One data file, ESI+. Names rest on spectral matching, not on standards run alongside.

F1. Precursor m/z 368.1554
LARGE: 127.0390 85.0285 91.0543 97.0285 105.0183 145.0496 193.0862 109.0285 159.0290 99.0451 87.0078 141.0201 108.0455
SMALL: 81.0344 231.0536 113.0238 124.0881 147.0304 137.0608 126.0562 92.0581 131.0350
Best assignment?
Ion C14H26NO10+, likely [M+NH4]+ of C14H22O10; structure open. (p = 0.97). Retention time: 135 s.
Fragment ions: 193.0862 C11H13O3+; 159.0290 C6H7O5+; 145.0496 C6H9O4+; 127.0390 C6H7O3+; 113.0238 C5H5O3+; 109.0285 C6H5O2+; 105.0183 C3H5O4+; 99.0451 C5H7O2+; 97.0285 C5H5O2+; 91.0543 C7H7+; 87.0078 C3H3O3+; 85.0285 C4H5O2+; 81.0344 C5H5O+

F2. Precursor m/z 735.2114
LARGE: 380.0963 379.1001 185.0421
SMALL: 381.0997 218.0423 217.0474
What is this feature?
The ion is C32H40NaO18+. (p = 0.93). Retention time: 114 s.
Fragment ions: 380.0963 C14H20O12+•; 379.1001 C16H20NaO9+; 217.0474 C10H10NaO4+; 185.0421 C6H10NaO5+

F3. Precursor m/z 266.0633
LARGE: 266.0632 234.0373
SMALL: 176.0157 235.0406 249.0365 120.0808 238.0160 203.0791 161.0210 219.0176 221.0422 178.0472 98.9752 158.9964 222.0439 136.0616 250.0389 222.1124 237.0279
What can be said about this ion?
The ion is C10H13NNaO6+. This ion alone may not settle the call. (p = 0.98). Retention time: 31 s.
Fragment ions: 266.0632 precursor; 249.0365 C10H10NaO6+ (NH3 lost); 234.0373 C9H9NNaO5+ (CH4O lost); 221.0422 C9H10NaO5+ (CH3NO lost); 178.0472 C7H9NNaO3+ (C3H4O3 lost); 176.0157 C3H7NNaO6+ (C7H6 lost); 161.0210 C7H6NaO3+; 120.0808 C8H10N+

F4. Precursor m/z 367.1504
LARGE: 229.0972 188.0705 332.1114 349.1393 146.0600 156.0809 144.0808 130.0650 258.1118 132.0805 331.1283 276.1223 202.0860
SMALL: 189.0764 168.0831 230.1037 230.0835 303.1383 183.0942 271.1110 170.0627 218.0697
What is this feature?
C17H22N2O7, [M+H]+: 1-beta-D-Glucopyranosyl-L-tryptophan or an isomer (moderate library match). NC(Cc1cn(C2OC(CO)C(O)C(O)C2O)c2ccccc12)C(=O)O. Compound class: Nucleoside and nucleotide analogues. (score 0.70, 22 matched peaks). Retention time: 60 s.
Fragment ions: 332.1114 C17H18NO6+ (H2O + NH3 lost); 276.1223 C15H18NO4+ (C2H5NO3 lost); 258.1118 C15H16NO3+; 230.0835 C16H10N2+•; 229.0972 C13H13N2O2+; 202.0860 C12H12NO2+; 188.0705 C11H10NO2+; 156.0809 C11H10N+; 146.0600 C9H8NO+; 144.0808 C10H10N+; 132.0805 C9H10N+; 130.0650 C9H8N+

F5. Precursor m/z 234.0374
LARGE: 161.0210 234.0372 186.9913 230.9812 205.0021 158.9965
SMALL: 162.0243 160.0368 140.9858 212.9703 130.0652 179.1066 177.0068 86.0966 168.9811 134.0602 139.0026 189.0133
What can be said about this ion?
Ion C9H9NNaO5+, likely [M+Na]+ of C9H9NO5; structure open. This ion alone may not settle the call. (p = 0.91). Retention time: 40 s.
Fragment ions: 234.0372 precursor; 161.0210 C7H6NaO3+ (C2H3NO2 lost); 160.0368 C7H7NNaO2+ (C2H2O3 lost)

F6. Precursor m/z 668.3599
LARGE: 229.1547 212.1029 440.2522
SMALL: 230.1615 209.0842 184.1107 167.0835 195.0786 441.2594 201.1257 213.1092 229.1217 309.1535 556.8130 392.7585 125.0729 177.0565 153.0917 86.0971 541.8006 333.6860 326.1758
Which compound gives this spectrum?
Ion C30H50N7O10+, likely [M+H]+ of C30H49N7O10; structure open. Likely class: Peptidomimetics. (p = 0.97). Retention time: 147 s.
Fragment ions: 230.1615 C9H20N5O2+; 229.1547 C11H21N2O3+; 212.1029 C9H14N3O3+; 209.0842 C14H11NO+•

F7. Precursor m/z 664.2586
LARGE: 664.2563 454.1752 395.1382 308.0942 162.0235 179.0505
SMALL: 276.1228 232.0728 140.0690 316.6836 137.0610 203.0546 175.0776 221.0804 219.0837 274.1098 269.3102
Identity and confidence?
The ion is C30H43NNaO14+. This ion alone may not settle the call. (p = 0.92). Retention time: 137 s.
Fragment ions: 664.2563 precursor; 395.1382 C12H27O14+; 308.0942 C9H19NNaO9+; 276.1228 C15H18NO4+; 232.0728 C14H11NNaO+; 221.0804 C12H13O4+; 219.0837 C7H16NaO6+; 203.0546 C8H11O6+; 140.0690 C5H11NNaO2+

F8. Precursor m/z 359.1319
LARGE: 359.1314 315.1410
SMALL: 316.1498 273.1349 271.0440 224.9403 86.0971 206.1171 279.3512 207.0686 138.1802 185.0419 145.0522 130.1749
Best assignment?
Ion C14H24NaO9+, likely [M+Na]+ of C14H24O9; structure open. Likely class: Fatty Acyls. This ion alone may not settle the call. (p = 0.92). Retention time: 150 s.
Fragment ions: 359.1314 precursor; 315.1410 C13H24NaO7+ (CO2 lost); 185.0419 C6H10NaO5+

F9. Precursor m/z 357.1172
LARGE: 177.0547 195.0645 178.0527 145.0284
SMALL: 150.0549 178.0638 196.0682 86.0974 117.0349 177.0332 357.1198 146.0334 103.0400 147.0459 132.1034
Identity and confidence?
The ion is C16H21O9+. This ion alone may not settle the call. (p = 0.95). Retention time: 113 s.
Fragment ions: 357.1198 precursor; 195.0645 C10H11O4+; 177.0547 C10H9O3+; 145.0284 C9H5O2+

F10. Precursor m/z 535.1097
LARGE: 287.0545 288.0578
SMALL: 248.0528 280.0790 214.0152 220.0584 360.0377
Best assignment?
The ion is C24H23O14+. Likely class: Flavonoids. (p = 1.00). Retention time: 127 s.
Fragment ions: 287.0545 C15H11O6+; 248.0528 C9H12O8+•

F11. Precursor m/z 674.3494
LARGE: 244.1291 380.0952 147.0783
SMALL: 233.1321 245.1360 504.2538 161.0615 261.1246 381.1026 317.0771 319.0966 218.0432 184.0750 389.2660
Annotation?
Ion C32H48N7O9+, likely [M+H]+ of C32H47N7O9; structure open. (p = 0.95). Retention time: 116 s.
Possible structures for C32H47N7O9 [M+H]+ (probability): CC(N)C(=O)NC(C(=O)N1CCCC1C(=O)NC(Cc1ccc(O)cc1)C(=O)N1CCCC1C(=O)NC(CCC(N)=O)C(=O)O)C(C)C (12%); CCC(C)C(NC(=O)CN)C(=O)N1CCCC1C(=O)NC(Cc1ccc(O)cc1)C(=O)N1CCCC1C(=O)NC(CCC(N)=O)C(=O)O (in silico) (3%); none of these (85%)
Fragment ions: 380.0952 C13H14N7O7+; 261.1246 C14H17N2O3+; 245.1360 C8H17N6O3+; 244.1291 C10H18N3O4+; 233.1321 C18H17+; 147.0783 C8H9N3+•

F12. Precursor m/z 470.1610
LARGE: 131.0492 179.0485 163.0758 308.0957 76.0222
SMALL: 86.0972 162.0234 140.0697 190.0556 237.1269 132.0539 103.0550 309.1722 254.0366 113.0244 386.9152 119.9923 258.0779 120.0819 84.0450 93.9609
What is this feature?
Ion C20H28N3O8S+, likely [M+H]+ of C20H27N3O8S; structure open. Likely class: Carboxylic acids and derivatives. (p = 0.96). Retention time: 138 s.
Possible structures for C20H27N3O8S [M+H]+ (probability): COc1cc(C=CCSCC(NC(=O)CCC(N)C(=O)O)C(=O)NCC(=O)O)ccc1O (23%); COc1cc(C=CCNC(CCC(=O)NC(CS)C(=O)NCC(=O)O)C(=O)O)ccc1O (in silico) (5%); none of these (72%)
Fragment ions: 308.0957 C15H18NO4S+; 163.0758 C10H11O2+; 140.0697 C7H10NO2+; 131.0492 C9H7O+; 119.9923 C2H2NO5+; 103.0550 C8H7+; 86.0972 C5H12N+; 84.0450 C4H6NO+; 76.0222 C2H6NS+

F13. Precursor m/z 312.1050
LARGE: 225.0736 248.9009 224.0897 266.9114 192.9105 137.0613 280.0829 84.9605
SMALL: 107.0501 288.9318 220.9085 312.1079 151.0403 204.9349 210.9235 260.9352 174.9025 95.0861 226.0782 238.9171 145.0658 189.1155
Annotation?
No confident match or formula. Retention time: 165 s.

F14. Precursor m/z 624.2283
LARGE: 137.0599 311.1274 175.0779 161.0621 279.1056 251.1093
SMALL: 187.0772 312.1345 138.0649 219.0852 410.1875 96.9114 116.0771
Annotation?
The ion is C29H38NO14+. Likely class: 2-arylbenzofuran flavonoids. (p = 0.95). Retention time: 173 s.
Fragment ions: 311.1274 C19H19O4+; 279.1056 C21H13N+•; 219.0852 C9H15O6+; 137.0599 C8H9O2+

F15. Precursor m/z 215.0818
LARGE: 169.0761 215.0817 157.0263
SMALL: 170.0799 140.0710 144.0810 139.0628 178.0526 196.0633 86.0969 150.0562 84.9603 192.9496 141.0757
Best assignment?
Ion C12H11N2O2+, likely [M+H]+ of C12H10N2O2; structure open. (p = 0.93). Retention time: 104 s.
Possible structures for C12H10N2O2 [M+H]+ (probability): 2,9-dihydro-1H-pyrido[3,4-b]indole-3-carboxylic acid, O=C(O)C1=Cc2c([nH]c3ccccc23)CN1 (30%); 4,9-dihydro-3H-pyrido[3,4-b]indole-1-carboxylic acid, O=C(O)C1=NCCc2c1[nH]c1ccccc21 (in silico) (5%); none of these (65%)
Fragment ions: 215.0817 precursor; 169.0761 C11H9N2+ (CH2O2 lost); 144.0810 C10H10N+ (C2HNO2 lost)

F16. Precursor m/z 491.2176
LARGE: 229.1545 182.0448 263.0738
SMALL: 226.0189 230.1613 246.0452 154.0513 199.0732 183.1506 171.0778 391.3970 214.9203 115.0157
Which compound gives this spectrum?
Ion C20H35N4O8S+, likely [M+H]+ of C20H34N4O8S; structure open. Likely class: Polypeptides. (p = 0.95). Retention time: 86 s.
Fragment ions: 263.0738 C14H15O3S+; 229.1545 C11H21N2O3+; 182.0448 C8H8NO4+

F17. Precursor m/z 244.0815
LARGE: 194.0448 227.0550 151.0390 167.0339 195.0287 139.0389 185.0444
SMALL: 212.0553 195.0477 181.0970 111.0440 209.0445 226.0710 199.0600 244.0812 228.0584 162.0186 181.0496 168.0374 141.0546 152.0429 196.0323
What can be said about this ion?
The ion is C10H14NO6+. (p = 1.00). Retention time: 32 s.
Fragment ions: 244.0812 precursor; 227.0550 C10H11O6+ (NH3 lost); 226.0710 C10H12NO5+ (H2O lost); 212.0553 C9H10NO5+ (CH4O lost); 209.0445 C10H9O5+ (H2O + NH3 lost); 199.0600 C9H11O5+ (CH3NO lost); 195.0287 C9H7O5+ (CH7NO lost); 194.0448 C9H8NO4+ (CH6O2 lost); 185.0444 C8H9O5+ (C2H5NO lost); 181.0496 C9H9O4+ (CH5NO2 lost); 167.0339 C8H7O4+ (C2H7NO2 lost); 151.0390 C8H7O3+ (C2H7NO3 lost); 139.0389 C7H7O3+; 111.0440 C6H7O2+

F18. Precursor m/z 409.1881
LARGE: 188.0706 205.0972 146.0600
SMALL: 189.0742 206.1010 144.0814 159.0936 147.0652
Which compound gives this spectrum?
The ion is C22H25N4O4+. Likely class: Indoles and derivatives. (p = 0.99). Retention time: 62 s.
Possible structures for C11H12N2O2 [2M+H]+ (probability): Tryptophan, NC(Cc1c[nH]c2ccccc12)C(=O)O (30%); none of these (70%)
Fragment ions: 205.0972 C11H13N2O2+; 188.0706 C11H10NO2+; 146.0600 C9H8NO+

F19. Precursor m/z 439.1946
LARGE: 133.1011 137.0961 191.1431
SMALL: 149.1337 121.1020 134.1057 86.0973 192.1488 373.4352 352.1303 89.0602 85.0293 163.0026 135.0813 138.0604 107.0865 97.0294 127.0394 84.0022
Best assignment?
The ion is C22H31O9+. (p = 0.94). Retention time: 178 s.
Fragment ions: 191.1431 C13H19O+; 137.0961 C9H13O+; 135.0813 C9H11O+; 133.1011 C10H13+; 127.0394 C6H7O3+; 121.1020 C9H13+; 107.0865 C8H11+; 97.0294 C5H5O2+; 89.0602 C4H9O2+; 85.0293 C4H5O2+

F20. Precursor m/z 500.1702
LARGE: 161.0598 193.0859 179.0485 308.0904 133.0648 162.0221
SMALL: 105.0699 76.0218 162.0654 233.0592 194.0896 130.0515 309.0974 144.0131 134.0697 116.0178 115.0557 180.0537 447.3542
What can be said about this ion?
Ion C21H30N3O9S+, likely [M+H]+ of C21H29N3O9S; structure open. Likely class: Carboxylic acids and derivatives. (p = 1.00). Retention time: 138 s.
Possible structures for C21H29N3O9S [M+H]+ (probability): S-sinapylglutathione, COc1cc(C=CCSCC(NC(=O)CCC(N)C(=O)O)C(=O)NCC(=O)O)cc(OC)c1O (43%); sinapyl-glutathione, COc1cc(C=CCNC(CCC(=O)NC(CS)C(=O)NCC(=O)O)C(=O)O)cc(OC)c1O (6%); none of these (51%)
Fragment ions: 193.0859 C11H13O3+; 162.0221 C5H8NO3S+; 161.0598 C10H9O2+; 133.0648 C9H9O+; 105.0699 C8H9+; 76.0218 C2H6NS+

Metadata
Sample origin: Zea mays with Bacillus subtilis
MS platform: Q-Exactive
Preparation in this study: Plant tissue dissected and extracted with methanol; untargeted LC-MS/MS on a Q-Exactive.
Treatment: Bacillus subtilis inoculation
Material: corn plant tissue
Extract: methanol
Study: Corn-Bacillus Interaction V
